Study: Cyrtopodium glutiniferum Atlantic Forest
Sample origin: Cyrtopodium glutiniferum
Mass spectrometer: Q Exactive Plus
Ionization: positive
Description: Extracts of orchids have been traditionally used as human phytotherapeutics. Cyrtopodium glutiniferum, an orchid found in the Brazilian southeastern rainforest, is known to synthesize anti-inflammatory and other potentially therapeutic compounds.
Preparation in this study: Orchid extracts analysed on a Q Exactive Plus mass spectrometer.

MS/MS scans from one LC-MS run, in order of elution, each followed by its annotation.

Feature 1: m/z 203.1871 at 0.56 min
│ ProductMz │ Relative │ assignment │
│ 58.066 │ 3 │  │
│ 72.082 │ 100 │ C4H10N+ │
│ 73.085 │ 6 │  │
│ 84.045 │ 3 │  │
│ 84.082 │ 7 │ C5H10N+ │
│ 86.061 │ 3 │  │
│ 87.056 │ 4 │  │
│ 112.113 │ 26 │ C7H14N+ │
│ 113.116 │ 2 │  │
│ 115.087 │ 96 │ C5H11N2O+ │
│ 116.091 │ 8 │  │
│ 129.139 │ 19 │ C7H17N2+ │
│ 130.087 │ 2 │  │
│ 132.114 │ 12 │ C5H14N3O+ │
│ 186.161 │ 26 │ C9H20N3O+ │
│ 187.164 │ 4 │  │
│ 203.187 │ 36 │ C9H23N4O+ precursor │
Call: C9H23N4O+; most likely C9H22N4O as [M+H]+. No structure assigned. Class: Carboxylic acids and derivatives.
Ranked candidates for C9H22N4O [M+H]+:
- NCCCCNCCCNC(=O)CN (in silico) (0.22)
- not listed (0.78)

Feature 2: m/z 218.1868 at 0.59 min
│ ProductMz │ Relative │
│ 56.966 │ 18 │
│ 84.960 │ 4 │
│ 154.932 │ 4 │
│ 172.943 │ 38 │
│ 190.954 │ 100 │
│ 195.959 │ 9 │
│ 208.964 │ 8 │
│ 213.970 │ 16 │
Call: Not annotated.

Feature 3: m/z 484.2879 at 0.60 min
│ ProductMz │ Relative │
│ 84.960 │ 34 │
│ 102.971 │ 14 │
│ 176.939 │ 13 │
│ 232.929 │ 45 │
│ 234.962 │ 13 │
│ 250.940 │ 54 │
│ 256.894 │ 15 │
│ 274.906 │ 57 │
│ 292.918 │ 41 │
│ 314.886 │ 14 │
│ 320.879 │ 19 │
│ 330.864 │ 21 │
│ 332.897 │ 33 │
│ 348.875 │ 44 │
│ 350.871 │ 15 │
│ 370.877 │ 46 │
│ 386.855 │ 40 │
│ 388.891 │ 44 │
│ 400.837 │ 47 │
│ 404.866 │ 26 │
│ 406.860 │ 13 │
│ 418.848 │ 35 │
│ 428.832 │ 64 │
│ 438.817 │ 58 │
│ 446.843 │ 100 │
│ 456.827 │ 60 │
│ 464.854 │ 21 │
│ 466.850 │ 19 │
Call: Unassigned.

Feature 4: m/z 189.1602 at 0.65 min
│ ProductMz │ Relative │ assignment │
│ 57.046 │ 8 │ C2H5N2+ │
│ 58.066 │ 3 │  │
│ 60.082 │ 4 │ C3H10N+ │
│ 70.066 │ 100 │ C4H8N+ │
│ 71.050 │ 2 │  │
│ 71.069 │ 6 │  │
│ 72.082 │ 18 │ C4H10N+ │
│ 73.085 │ 7 │  │
│ 74.072 │ 52 │  │
│ 84.082 │ 14 │ C5H10N+ │
│ 88.076 │ 3 │  │
│ 100.076 │ 7 │ C5H10NO+ │
│ 101.080 │ 7 │  │
│ 112.087 │ 3 │  │
│ 115.087 │ 12 │ C5H11N2O+ │
│ 116.071 │ 69 │ C5H10NO2+ │
│ 117.075 │ 7 │  │
│ 126.103 │ 2 │  │
│ 130.087 │ 10 │ C6H12NO2+ │
│ 133.098 │ 7 │ C5H13N2O2+ │
│ 144.114 │ 30 │  │
│ 145.117 │ 2 │  │
│ 158.093 │ 13 │  │
│ 172.109 │ 10 │  │
│ 172.153 │ 4 │  │
│ 189.161 │ 4 │ C9H21N2O2+ precursor │
Call: The ion is C9H21N2O2+.

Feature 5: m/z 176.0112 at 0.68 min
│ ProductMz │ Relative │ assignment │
│ 132.022 │ 100 │ C6H7KN+ │
│ 133.025 │ 11 │  │
│ 149.013 │ 3 │  │
│ 176.011 │ 27 │ C7H7KNO2+ precursor │
Call: The ion is C7H7KNO2+. Another ion of the same compound would help confirm this.

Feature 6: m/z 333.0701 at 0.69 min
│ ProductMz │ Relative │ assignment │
│ 70.066 │ 1 │ C4H8N+ │
│ 101.041 │ 1 │  │
│ 116.072 │ 1 │ C5H10NO2+ │
│ 125.072 │ 3 │ C6H9N2O+ │
│ 171.077 │ 12 │ C7H11N2O3+ │
│ 243.135 │ 1 │  │
│ 247.720 │ 1 │  │
│ 263.012 │ 2 │  │
│ 315.058 │ 2 │  │
│ 333.071 │ 100 │ C10H18KN2O8+ precursor │
Call: C10H18KN2O8+; most likely C10H18N2O8 as [M+K]+. No structure assigned. Another ion of the same compound would help confirm this.

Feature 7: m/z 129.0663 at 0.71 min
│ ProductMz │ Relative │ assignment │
│ 56.050 │ 3 │  │
│ 70.066 │ 5 │ C4H8N+ │
│ 71.050 │ 3 │  │
│ 83.061 │ 100 │ C4H7N2+ │
│ 84.045 │ 9 │ C4H6NO+ │
│ 84.064 │ 8 │  │
│ 84.082 │ 28 │  │
│ 129.066 │ 29 │ C5H9N2O2+ precursor │
Call: The ion is C5H9N2O2+.
Ranked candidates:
- Glutamine, NC(=O)CCC(N)C(=O)O as [M+H-H2O]+ (0.30)
- 2-Amino-4-cyanobutanoic acid, N#CCCC(N)C(=O)O as [M+H]+ (0.17)
- 5-amino-3,4-dihydro-2H-pyrrole-2-carboxylic acid, NC1=NC(C(=O)O)CC1 as [M+H]+ (0.06)
- not listed (0.47)

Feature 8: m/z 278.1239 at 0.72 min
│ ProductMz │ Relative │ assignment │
│ 69.035 │ 4 │  │
│ 70.067 │ 11 │  │
│ 81.035 │ 3 │  │
│ 85.029 │ 5 │ C4H5O2+ │
│ 86.062 │ 3 │  │
│ 87.046 │ 10 │  │
│ 97.029 │ 12 │ C5H5O2+ │
│ 98.061 │ 10 │ C5H8NO+ │
│ 100.076 │ 15 │ C5H10NO+ │
│ 112.076 │ 4 │ C6H10NO+ │
│ 116.071 │ 21 │ C5H10NO2+ │
│ 127.040 │ 6 │ C6H7O3+ │
│ 128.071 │ 32 │ C6H10NO2+ │
│ 134.045 │ 4 │  │
│ 195.113 │ 4 │  │
│ 196.097 │ 4 │  │
│ 212.056 │ 3 │  │
│ 214.108 │ 17 │ C10H16NO4+ │
│ 224.093 │ 3 │  │
│ 230.103 │ 5 │ C10H16NO5+ │
│ 232.119 │ 16 │ C10H18NO5+ │
│ 242.103 │ 33 │ C11H16NO5+ │
│ 243.107 │ 4 │  │
│ 248.114 │ 11 │ C10H18NO6+ │
│ 260.079 │ 5 │  │
│ 260.114 │ 100 │ C11H18NO6+ │
│ 261.118 │ 17 │  │
│ 278.124 │ 51 │ C11H20NO7+ precursor │
Call: C11H20NO7+; most likely C11H19NO7 as [M+H]+. No structure assigned. Class: Carboxylic acids and derivatives.
Ranked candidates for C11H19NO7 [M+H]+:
- N-(1-Deoxy-1-fructosyl)proline, O=C(O)C1CCCN1CC1(O)OC(CO)C(O)C1O (0.26)
- O=C(O)C1CCCN1CC1(O)OCC(O)C(O)C1O (0.16)
- O=C(OCC1OC(O)C(O)C(O)C1O)C1CCCN1 (0.04)
- O=CC(O)C(O)C(O)C(O)CN1CCCC1C(=O)O (in silico) (0.04)
- not listed (0.50)

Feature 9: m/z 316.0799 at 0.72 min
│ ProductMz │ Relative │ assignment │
│ 60.030 │ 1 │  │
│ 70.066 │ 4 │ C4H8N+ │
│ 71.050 │ 3 │ C4H7O+ │
│ 72.081 │ 4 │ C4H10N+ │
│ 83.050 │ 5 │ C5H7O+ │
│ 84.081 │ 5 │ C5H10N+ │
│ 85.029 │ 2 │ C4H5O2+ │
│ 94.065 │ 1 │  │
│ 97.029 │ 1 │  │
│ 98.097 │ 1 │  │
│ 100.076 │ 11 │ C5H10NO+ │
│ 101.060 │ 27 │ C5H9O2+ │
│ 102.064 │ 1 │  │
│ 117.103 │ 1 │  │
│ 130.086 │ 1 │ C6H12NO2+ │
│ 136.076 │ 1 │  │
│ 137.060 │ 1 │  │
│ 137.081 │ 5 │ C5H13O4+ │
│ 142.123 │ 2 │ C8H16NO+ │
│ 151.075 │ 1 │  │
│ 154.086 │ 1 │ C8H12NO2+ │
│ 154.098 │ 1 │  │
│ 155.082 │ 5 │  │
│ 227.103 │ 1 │  │
│ 257.150 │ 1 │  │
│ 299.126 │ 1 │  │
│ 299.161 │ 1 │  │
│ 316.080 │ 100 │ C11H19KNO7+ precursor │
Call: C11H19KNO7+; most likely C11H19NO7 as [M+K]+. No structure assigned. Class: Carboxylic acids and derivatives. Another ion of the same compound would help confirm this.

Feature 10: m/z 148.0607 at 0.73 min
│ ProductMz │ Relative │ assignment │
│ 56.050 │ 3 │  │
│ 60.045 │ 7 │ C2H6NO+ │
│ 60.057 │ 11 │  │
│ 70.066 │ 63 │ C4H8N+ │
│ 71.050 │ 17 │ C4H7O+ │
│ 71.069 │ 3 │  │
│ 74.025 │ 3 │  │
│ 84.045 │ 100 │ C4H6NO+ │
│ 84.082 │ 14 │  │
│ 85.029 │ 3 │  │
│ 85.049 │ 8 │  │
│ 85.066 │ 6 │  │
│ 88.040 │ 15 │ C3H6NO2+ │
│ 88.076 │ 62 │  │
│ 89.080 │ 4 │  │
│ 102.056 │ 33 │ C4H8NO2+ │
│ 102.092 │ 18 │  │
│ 103.059 │ 3 │  │
│ 106.050 │ 7 │ C3H8NO3+ │
│ 108.045 │ 16 │  │
│ 112.076 │ 8 │  │
│ 112.087 │ 4 │  │
│ 121.029 │ 6 │  │
│ 126.056 │ 28 │  │
│ 130.050 │ 18 │ C5H8NO3+ │
│ 130.098 │ 62 │  │
│ 131.102 │ 4 │  │
│ 148.061 │ 5 │ C5H10NO4+ precursor │
Call: C5H10NO4+; most likely C5H9NO4 as [M+H]+. No structure assigned.

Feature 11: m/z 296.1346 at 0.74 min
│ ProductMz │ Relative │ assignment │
│ 70.066 │ 18 │ C4H8N+ │
│ 84.045 │ 16 │ C4H6NO+ │
│ 84.082 │ 100 │ C5H10N+ │
│ 85.029 │ 13 │ C4H5O2+ │
│ 88.040 │ 11 │ C3H6NO2+ │
│ 97.029 │ 17 │ C5H5O2+ │
│ 98.061 │ 15 │ C5H8NO+ │
│ 110.061 │ 11 │ C6H8NO+ │
│ 116.071 │ 23 │ C5H10NO2+ │
│ 123.045 │ 23 │ C7H7O2+ │
│ 126.056 │ 24 │ C6H8NO2+ │
│ 128.071 │ 16 │ C6H10NO2+ │
│ 130.087 │ 30 │ C6H12NO2+ │
│ 134.045 │ 9 │ C4H8NO4+ │
│ 138.056 │ 17 │ C7H8NO2+ │
│ 146.045 │ 12 │ C5H8NO4+ │
│ 146.082 │ 9 │ C6H12NO3+ │
│ 158.082 │ 16 │ C7H12NO3+ │
│ 168.066 │ 15 │ C8H10NO3+ │
│ 175.120 │ 26 │  │
│ 175.144 │ 10 │  │
│ 204.087 │ 15 │ C8H14NO5+ │
│ 260.073 │ 13 │  │
│ 260.117 │ 21 │  │
│ 278.088 │ 28 │  │
│ 278.124 │ 52 │  │
│ 279.129 │ 11 │  │
│ 296.133 │ 31 │ C11H22NO8+ precursor │
Call: C11H22NO8+; most likely C11H21NO8 as [M+H]+. No structure assigned.

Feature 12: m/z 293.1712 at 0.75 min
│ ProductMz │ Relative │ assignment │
│ 70.066 │ 79 │ C4H8N+ │
│ 71.069 │ 9 │  │
│ 72.045 │ 9 │ C3H6NO+ │
│ 72.082 │ 17 │ C4H10N+ │
│ 84.081 │ 13 │ C5H10N+ │
│ 85.029 │ 7 │ C4H5O2+ │
│ 87.045 │ 5 │ C4H7O2+ │
│ 96.045 │ 6 │ C5H6NO+ │
│ 112.076 │ 45 │ C6H10NO+ │
│ 114.092 │ 71 │ C6H12NO+ │
│ 115.095 │ 6 │  │
│ 131.118 │ 8 │ C6H15N2O+ │
│ 132.139 │ 9 │ C7H18NO+ │
│ 143.118 │ 10 │ C7H15N2O+ │
│ 144.066 │ 7 │ C6H10NO3+ │
│ 150.092 │ 15 │ C9H12NO+ │
│ 209.129 │ 100 │ C11H17N2O2+ │
│ 210.132 │ 17 │  │
│ 239.139 │ 7 │  │
│ 257.122 │ 7 │  │
│ 257.150 │ 15 │ C12H21N2O4+ │
│ 258.098 │ 14 │  │
│ 275.132 │ 16 │  │
│ 275.161 │ 33 │ C12H23N2O5+ │
│ 276.109 │ 37 │  │
│ 276.140 │ 7 │  │
│ 276.165 │ 6 │  │
│ 293.172 │ 42 │ C12H25N2O6+ precursor │
Call: C12H25N2O6+; most likely C12H24N2O6 as [M+H]+. No structure assigned. Class: Organooxygen compounds.
Ranked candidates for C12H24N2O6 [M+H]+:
- CC(=O)NCCCCNCC(=O)C(O)C(O)C(O)CO (in silico) (0.16)
- not listed (0.84)

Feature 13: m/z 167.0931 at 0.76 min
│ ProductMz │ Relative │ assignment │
│ 56.050 │ 1 │  │
│ 73.029 │ 3 │  │
│ 74.024 │ 15 │  │
│ 80.050 │ 2 │  │
│ 81.046 │ 56 │ C4H5N2+ │
│ 82.049 │ 2 │  │
│ 84.960 │ 14 │  │
│ 95.037 │ 3 │  │
│ 95.061 │ 3 │ C5H7N2+ │
│ 96.045 │ 34 │ C5H6NO+ │
│ 102.971 │ 4 │  │
│ 108.045 │ 2 │  │
│ 109.040 │ 4 │ C5H5N2O+ │
│ 121.076 │ 4 │  │
│ 122.072 │ 56 │ C6H8N3+ │
│ 122.097 │ 5 │  │
│ 123.075 │ 5 │  │
│ 123.092 │ 2 │  │
│ 124.040 │ 33 │  │
│ 126.055 │ 4 │  │
│ 139.098 │ 58 │ C6H11N4+ │
│ 140.034 │ 3 │  │
│ 140.071 │ 2 │  │
│ 140.082 │ 3 │ C6H10N3O+ │
│ 140.102 │ 5 │  │
│ 150.055 │ 7 │  │
│ 150.067 │ 9 │ C7H8N3O+ │
│ 167.093 │ 100 │ C7H11N4O+ precursor │
Call: C7H11N4O+; most likely C7H10N4O as [M+H]+. No structure assigned.
Ranked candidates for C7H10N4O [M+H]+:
- 4-amino-5-formamidomethyl-2-methylpyrimidine, Cc1ncc(CNC=O)c(N)n1 (0.41)
- not listed (0.59)

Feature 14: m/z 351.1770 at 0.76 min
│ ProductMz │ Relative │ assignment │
│ 70.066 │ 31 │ C4H8N+ │
│ 81.034 │ 12 │ C5H5O+ │
│ 82.066 │ 7 │ C5H8N+ │
│ 84.082 │ 100 │ C5H10N+ │
│ 85.029 │ 8 │ C4H5O2+ │
│ 86.097 │ 10 │ C5H12N+ │
│ 96.045 │ 11 │ C5H6NO+ │
│ 110.061 │ 15 │ C6H8NO+ │
│ 112.076 │ 38 │ C6H10NO+ │
│ 126.092 │ 51 │ C7H12NO+ │
│ 128.071 │ 27 │ C6H10NO2+ │
│ 130.087 │ 10 │ C6H12NO2+ │
│ 164.107 │ 8 │ C10H14NO+ │
│ 188.092 │ 6 │  │
│ 189.124 │ 7 │ C8H17N2O3+ │
│ 201.123 │ 7 │  │
│ 220.083 │ 6 │ C8H14NO6+ │
│ 223.144 │ 7 │  │
│ 267.135 │ 87 │ C13H19N2O4+ │
│ 268.139 │ 15 │  │
│ 279.135 │ 6 │ C14H19N2O4+ │
│ 297.146 │ 18 │ C14H21N2O5+ │
│ 315.155 │ 17 │  │
│ 333.167 │ 53 │ C14H25N2O7+ │
│ 334.117 │ 12 │  │
│ 334.152 │ 9 │ C14H24NO8+ │
│ 334.166 │ 9 │  │
│ 351.180 │ 62 │ C14H27N2O8+ precursor │
Call: C14H27N2O8+; most likely C14H26N2O8 as [M+H]+. No structure assigned. Class: Carboxylic acids and derivatives.

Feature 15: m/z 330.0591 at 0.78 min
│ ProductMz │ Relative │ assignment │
│ 55.019 │ 1 │ C3H3O+ │
│ 69.034 │ 1 │ C4H5O+ │
│ 81.034 │ 1 │ C5H5O+ │
│ 85.029 │ 2 │ C4H5O2+ │
│ 97.029 │ 1 │ C5H5O2+ │
│ 98.985 │ 1 │ C2H4KO2+ │
│ 110.072 │ 1 │  │
│ 127.039 │ 2 │ C6H7O3+ │
│ 173.045 │ 11 │ C7H9O5+ │
│ 189.066 │ 1 │  │
│ 204.249 │ 1 │  │
│ 312.048 │ 2 │  │
│ 330.059 │ 100 │ C11H17KNO8+ precursor │
Call: The ion is C11H17KNO8+. Another ion of the same compound would help confirm this.

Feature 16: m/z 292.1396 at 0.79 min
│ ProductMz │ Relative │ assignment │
│ 70.066 │ 96 │ C4H8N+ │
│ 72.082 │ 7 │ C4H10N+ │
│ 81.034 │ 6 │ C5H5O+ │
│ 84.082 │ 25 │ C5H10N+ │
│ 97.029 │ 10 │ C5H5O2+ │
│ 112.076 │ 30 │ C6H10NO+ │
│ 112.088 │ 24 │  │
│ 114.092 │ 46 │ C6H12NO+ │
│ 126.056 │ 7 │ C6H8NO2+ │
│ 130.050 │ 8 │ C5H8NO3+ │
│ 130.087 │ 19 │ C6H12NO2+ │
│ 142.087 │ 42 │ C7H12NO2+ │
│ 143.090 │ 6 │  │
│ 150.092 │ 10 │ C9H12NO+ │
│ 209.129 │ 56 │  │
│ 210.113 │ 6 │ C11H16NO3+ │
│ 214.107 │ 7 │  │
│ 228.124 │ 14 │ C11H18NO4+ │
│ 238.072 │ 7 │  │
│ 239.139 │ 7 │  │
│ 246.134 │ 33 │  │
│ 247.138 │ 5 │  │
│ 256.119 │ 34 │ C12H18NO5+ │
│ 257.150 │ 7 │  │
│ 274.129 │ 100 │ C12H20NO6+ │
│ 275.132 │ 17 │  │
│ 275.161 │ 27 │  │
│ 292.138 │ 49 │ C12H22NO7+ precursor │
Call: The ion is C12H22NO7+.

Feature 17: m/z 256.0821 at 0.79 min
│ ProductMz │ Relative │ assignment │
│ 69.034 │ 4 │  │
│ 70.066 │ 2 │  │
│ 81.034 │ 3 │  │
│ 83.061 │ 3 │  │
│ 84.045 │ 9 │ C4H6NO+ │
│ 86.061 │ 2 │  │
│ 97.029 │ 100 │ C5H5O2+ │
│ 97.077 │ 2 │  │
│ 98.032 │ 8 │  │
│ 109.029 │ 5 │ C6H5O2+ │
│ 114.056 │ 21 │ C5H8NO2+ │
│ 124.040 │ 8 │ C6H6NO2+ │
│ 127.040 │ 5 │ C6H7O3+ │
│ 127.051 │ 3 │  │
│ 130.050 │ 10 │ C5H8NO3+ │
│ 142.050 │ 11 │ C6H8NO3+ │
│ 154.050 │ 3 │  │
│ 155.082 │ 28 │  │
│ 156.086 │ 2 │  │
│ 164.071 │ 4 │  │
│ 180.066 │ 6 │ C9H10NO3+ │
│ 192.066 │ 7 │ C10H10NO3+ │
│ 222.077 │ 3 │  │
│ 226.072 │ 6 │ C10H12NO5+ │
│ 238.071 │ 10 │ C11H12NO5+ │
│ 239.075 │ 2 │  │
│ 256.082 │ 9 │ C11H14NO6+ precursor │
Call: The ion is C11H14NO6+. Class: Carboxylic acids and derivatives.

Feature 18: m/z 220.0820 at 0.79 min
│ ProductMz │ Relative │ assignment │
│ 56.050 │ 21 │ C3H6N+ │
│ 69.034 │ 6 │  │
│ 72.082 │ 5 │  │
│ 73.029 │ 9 │ C3H5O2+ │
│ 74.025 │ 13 │ C2H4NO2+ │
│ 74.061 │ 56 │ C3H8NO+ │
│ 84.045 │ 13 │ C4H6NO+ │
│ 85.029 │ 7 │  │
│ 87.045 │ 5 │  │
│ 88.040 │ 4 │  │
│ 97.029 │ 11 │  │
│ 101.024 │ 18 │ C4H5O3+ │
│ 102.056 │ 100 │ C4H8NO2+ │
│ 103.059 │ 6 │  │
│ 114.056 │ 4 │  │
│ 115.039 │ 10 │  │
│ 120.066 │ 27 │ C4H10NO3+ │
│ 125.024 │ 5 │  │
│ 128.107 │ 5 │  │
│ 133.050 │ 5 │  │
│ 156.103 │ 5 │  │
│ 160.061 │ 5 │  │
│ 174.113 │ 25 │  │
│ 184.098 │ 6 │  │
│ 202.072 │ 5 │ C8H12NO5+ │
│ 202.099 │ 11 │  │
│ 204.066 │ 4 │  │
│ 220.082 │ 14 │ C8H14NO6+ precursor │
Call: Formula C8H13NO6, ion [M+H]+. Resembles O-succinyl-homoserine (NC(CCOC(=O)CCC(=O)O)C(=O)O) but not peak for peak; possibly an isomer.

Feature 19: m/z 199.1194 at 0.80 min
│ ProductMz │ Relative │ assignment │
│ 70.066 │ 65 │ C4H8N+ │
│ 71.050 │ 9 │ C4H7O+ │
│ 74.097 │ 21 │ C4H12N+ │
│ 82.066 │ 12 │ C5H8N+ │
│ 84.045 │ 21 │ C4H6NO+ │
│ 84.082 │ 10 │ C5H10N+ │
│ 95.061 │ 12 │ C5H7N2+ │
│ 100.076 │ 10 │ C5H10NO+ │
│ 108.082 │ 9 │ C7H10N+ │
│ 110.061 │ 26 │ C6H8NO+ │
│ 112.051 │ 23 │ C4H6N3O+ │
│ 112.076 │ 16 │ C6H10NO+ │
│ 126.092 │ 12 │ C7H12NO+ │
│ 128.035 │ 10 │  │
│ 136.077 │ 10 │  │
│ 138.103 │ 13 │ C7H12N3+ │
│ 140.034 │ 23 │  │
│ 140.071 │ 10 │ C7H10NO2+ │
│ 154.051 │ 15 │  │
│ 154.087 │ 65 │  │
│ 154.098 │ 12 │ C7H12N3O+ │
│ 156.066 │ 9 │  │
│ 164.071 │ 15 │  │
│ 181.109 │ 100 │ C8H13N4O+ │
│ 182.081 │ 16 │  │
│ 182.096 │ 26 │  │
│ 182.117 │ 15 │ C8H14N4O+• │
│ 199.120 │ 74 │ C8H15N4O2+ precursor │
Call: The ion is C8H15N4O2+.

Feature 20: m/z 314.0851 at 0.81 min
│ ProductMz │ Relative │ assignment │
│ 69.034 │ 8 │ C4H5O+ │
│ 70.066 │ 13 │ C4H8N+ │
│ 71.050 │ 6 │ C4H7O+ │
│ 73.029 │ 8 │ C3H5O2+ │
│ 81.034 │ 8 │ C5H5O+ │
│ 84.082 │ 9 │ C5H10N+ │
│ 85.029 │ 15 │ C4H5O2+ │
│ 87.045 │ 7 │ C4H7O2+ │
│ 88.040 │ 7 │ C3H6NO2+ │
│ 89.024 │ 7 │ C3H5O3+ │
│ 89.060 │ 12 │ C4H9O2+ │
│ 97.029 │ 11 │ C5H5O2+ │
│ 99.045 │ 10 │ C5H7O2+ │
│ 109.029 │ 7 │ C6H5O2+ │
│ 117.055 │ 46 │ C5H9O3+ │
│ 126.092 │ 8 │ C7H12NO+ │
│ 127.040 │ 12 │ C6H7O3+ │
│ 135.028 │ 10 │  │
│ 135.066 │ 13 │ C5H11O4+ │
│ 152.072 │ 5 │ C8H10NO2+ │
│ 164.071 │ 17 │ C9H10NO2+ │
│ 225.124 │ 6 │  │
│ 267.135 │ 5 │  │
│ 278.089 │ 10 │ C10H16NO8+ │
│ 296.074 │ 22 │  │
│ 296.103 │ 12 │  │
│ 297.108 │ 8 │  │
│ 314.085 │ 100 │ C11H17NNaO8+ precursor │
Call: The ion is C11H17NNaO8+. Another ion of the same compound would help confirm this.

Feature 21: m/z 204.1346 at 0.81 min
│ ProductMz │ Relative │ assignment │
│ 60.082 │ 11 │ C3H10N+ │
│ 61.029 │ 3 │  │
│ 69.034 │ 12 │ C4H5O+ │
│ 70.066 │ 21 │ C4H8N+ │
│ 71.050 │ 3 │  │
│ 72.045 │ 11 │ C3H6NO+ │
│ 81.034 │ 11 │ C5H5O+ │
│ 84.045 │ 7 │ C4H6NO+ │
│ 85.029 │ 100 │ C4H5O2+ │
│ 86.032 │ 5 │  │
│ 97.029 │ 22 │ C5H5O2+ │
│ 98.061 │ 2 │  │
│ 99.045 │ 9 │ C5H7O2+ │
│ 109.029 │ 19 │ C6H5O2+ │
│ 113.072 │ 21 │ C5H9N2O+ │
│ 114.056 │ 5 │ C5H8NO2+ │
│ 114.075 │ 2 │  │
│ 115.087 │ 5 │ C5H11N2O+ │
│ 116.071 │ 3 │  │
│ 126.055 │ 4 │ C6H8NO2+ │
│ 127.040 │ 11 │  │
│ 141.103 │ 4 │  │
│ 144.067 │ 4 │  │
│ 144.102 │ 4 │  │
│ 145.050 │ 18 │  │
│ 159.077 │ 33 │ C6H11N2O3+ │
│ 160.081 │ 3 │  │
│ 187.060 │ 5 │  │
Call: Formula only (level 4): C8H17N3O3, [M+H]+.

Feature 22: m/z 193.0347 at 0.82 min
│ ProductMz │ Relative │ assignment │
│ 58.066 │ 3 │  │
│ 68.998 │ 24 │ C3HO2+ │
│ 70.066 │ 6 │  │
│ 72.045 │ 3 │  │
│ 86.061 │ 3 │  │
│ 87.008 │ 6 │ C3H3O3+ │
│ 98.061 │ 6 │  │
│ 111.008 │ 18 │ C5H3O3+ │
│ 115.003 │ 6 │ C4H3O4+ │
│ 129.019 │ 100 │ C5H5O4+ │
│ 130.022 │ 11 │  │
│ 135.044 │ 3 │  │
│ 139.003 │ 38 │  │
│ 140.006 │ 3 │  │
│ 147.029 │ 6 │ C5H7O5+ │
│ 148.076 │ 3 │  │
│ 157.014 │ 33 │ C6H5O5+ │
│ 158.017 │ 4 │  │
│ 176.092 │ 3 │  │
│ 176.108 │ 2 │  │
Call: C6H8O7, seen as [M+H]+. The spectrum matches Citric acid, O=C(O)CC(O)(CC(=O)O)C(=O)O (MSI level 2).
